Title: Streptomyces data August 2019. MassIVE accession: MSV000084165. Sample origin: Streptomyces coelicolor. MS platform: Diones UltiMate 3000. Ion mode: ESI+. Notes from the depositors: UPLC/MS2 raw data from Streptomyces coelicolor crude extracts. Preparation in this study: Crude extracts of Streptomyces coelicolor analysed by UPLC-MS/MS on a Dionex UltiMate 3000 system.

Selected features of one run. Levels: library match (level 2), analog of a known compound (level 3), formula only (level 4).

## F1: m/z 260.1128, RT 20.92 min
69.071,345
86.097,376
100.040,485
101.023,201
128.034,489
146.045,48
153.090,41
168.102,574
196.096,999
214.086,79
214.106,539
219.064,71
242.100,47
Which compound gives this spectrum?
Likely formula C11H17NO6 ([M+H]+, ion C11H18NO6+). Likely class: Carboxylic acids and derivatives. Confidence 0.99.
Candidates for C11H17NO6 [M+H]+, with the chance of each: CCC(C)C(NC(=O)C(=O)CCC(=O)O)C(=O)O (in silico) 0.19; other 0.81
Assigned peaks: 69.071 = C5H9+; 86.097 = C5H12N+; 100.040 = C4H6NO2+; 101.023 = C4H5O3+; 128.034 = C5H6NO3+; 146.045 = C5H8NO4+; 153.090 = C9H13O2+; 168.102 = C9H14NO2+; 196.096 = C10H14NO3+; 214.106 = C10H16NO4+; 242.100 = C11H16NO5+

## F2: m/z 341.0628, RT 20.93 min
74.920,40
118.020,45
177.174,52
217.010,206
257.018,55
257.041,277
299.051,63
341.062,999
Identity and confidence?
Likely formula C16H14O7 ([M+Na]+, ion C16H14NaO7+). Confidence 0.93.
Candidates for C16H14O7 [M+Na]+, with the chance of each: SEK-4b, Cc1cc(O)cc2c1C(=O)CC(O)(Cc1cc(O)cc(=O)o1)O2 0.10; other 0.90
Assigned peaks: 217.010 = C9H6NaO5+; 257.041 = C12H10NaO5+; 299.051 = C14H12NaO6+; 341.062 = C16H14NaO7+ (precursor)

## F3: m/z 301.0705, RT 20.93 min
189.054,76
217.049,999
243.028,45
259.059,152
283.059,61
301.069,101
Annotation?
Composition C16H13O6+; not identified further. Confidence 1.00.
Assigned peaks: 189.054 = C11H9O3+; 217.049 = C12H9O4+; 243.028 = C13H7O5+; 259.059 = C14H11O5+; 283.059 = C16H11O5+; 301.069 = C16H13O6+ (precursor)

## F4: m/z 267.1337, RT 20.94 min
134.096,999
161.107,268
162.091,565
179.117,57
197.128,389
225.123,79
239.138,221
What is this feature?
Likely formula C13H18N2O4 ([M+H]+, ion C13H19N2O4+). Likely class: Carboxylic acids and derivatives. Confidence 0.91.
Candidates for C13H18N2O4 [M+H]+, with the chance of each: CC(=O)NC(CCCCn1cccc1C=O)C(=O)O (in silico) 0.19; other 0.81
Assigned peaks: 134.096 = C9H12N+; 161.107 = C10H13N2+; 162.091 = C10H12NO+; 179.117 = C10H15N2O+; 197.128 = C10H17N2O2+; 225.123 = C11H17N2O3+; 239.138 = C12H19N2O3+

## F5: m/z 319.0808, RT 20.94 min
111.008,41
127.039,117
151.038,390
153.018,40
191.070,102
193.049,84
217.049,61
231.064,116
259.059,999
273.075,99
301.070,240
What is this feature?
[M+H]+, C16H14O7, Cc1cc(O)cc2c1C(=O)CC(O)(Cc1cc(=O)cc(O)o1)O2, Octoketide 4b [level 2] A positional isomer or stereoisomer could give the same spectrum. Belongs to Organoheterocyclic compounds / Benzopyrans.
Assigned peaks: 111.008 = C5H3O3+; 127.039 = C6H7O3+; 151.038 = C8H7O3+; 153.018 = C7H5O4+; 191.070 = C11H11O3+; 193.049 = C10H9O4+; 217.049 = C12H9O4+; 259.059 = C14H11O5+; 301.070 = C16H13O6+

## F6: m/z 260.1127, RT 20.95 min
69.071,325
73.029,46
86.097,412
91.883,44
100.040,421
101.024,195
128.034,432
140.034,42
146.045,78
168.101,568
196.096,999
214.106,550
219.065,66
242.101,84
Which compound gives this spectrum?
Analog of 2-(3-carboxypropanoylamino)-3-methylpentanoic acid (CCC(C)C(N=C(O)CCC(=O)O)C(=O)O); mass difference +27.9949, +CO. 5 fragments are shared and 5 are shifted. So [M+H]+ of C11H17NO6. The formula is firmer than the structure.
Assigned peaks: 69.071 = C5H9+; 73.029 = C3H5O2+; 86.097 = C5H12N+; 100.040 = C4H6NO2+; 101.024 = C4H5O3+; 128.034 = C5H6NO3+; 146.045 = C5H8NO4+; 168.101 = C9H14NO2+; 196.096 = C10H14NO3+; 214.106 = C10H16NO4+; 242.101 = C11H16NO5+

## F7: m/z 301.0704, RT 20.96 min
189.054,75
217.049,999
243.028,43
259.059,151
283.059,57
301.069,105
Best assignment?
Composition C16H13O6+; not identified further. Confidence 1.00.
Assigned peaks: 189.054 = C11H9O3+; 217.049 = C12H9O4+; 243.028 = C13H7O5+; 259.059 = C14H11O5+; 283.059 = C16H11O5+; 301.069 = C16H13O6+ (precursor)

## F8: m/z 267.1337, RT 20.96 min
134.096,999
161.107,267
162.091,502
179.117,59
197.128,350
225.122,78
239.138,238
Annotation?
Likely formula C13H18N2O4 ([M+H]+, ion C13H19N2O4+). Likely class: Carboxylic acids and derivatives. Confidence 0.91.
Candidates for C13H18N2O4 [M+H]+, with the chance of each: CC(=O)NC(CCCCn1cccc1C=O)C(=O)O (in silico) 0.19; other 0.81
Assigned peaks: 134.096 = C9H12N+; 161.107 = C10H13N2+; 162.091 = C10H12NO+; 179.117 = C10H15N2O+; 197.128 = C10H17N2O2+; 225.122 = C11H17N2O3+; 239.138 = C12H19N2O3+
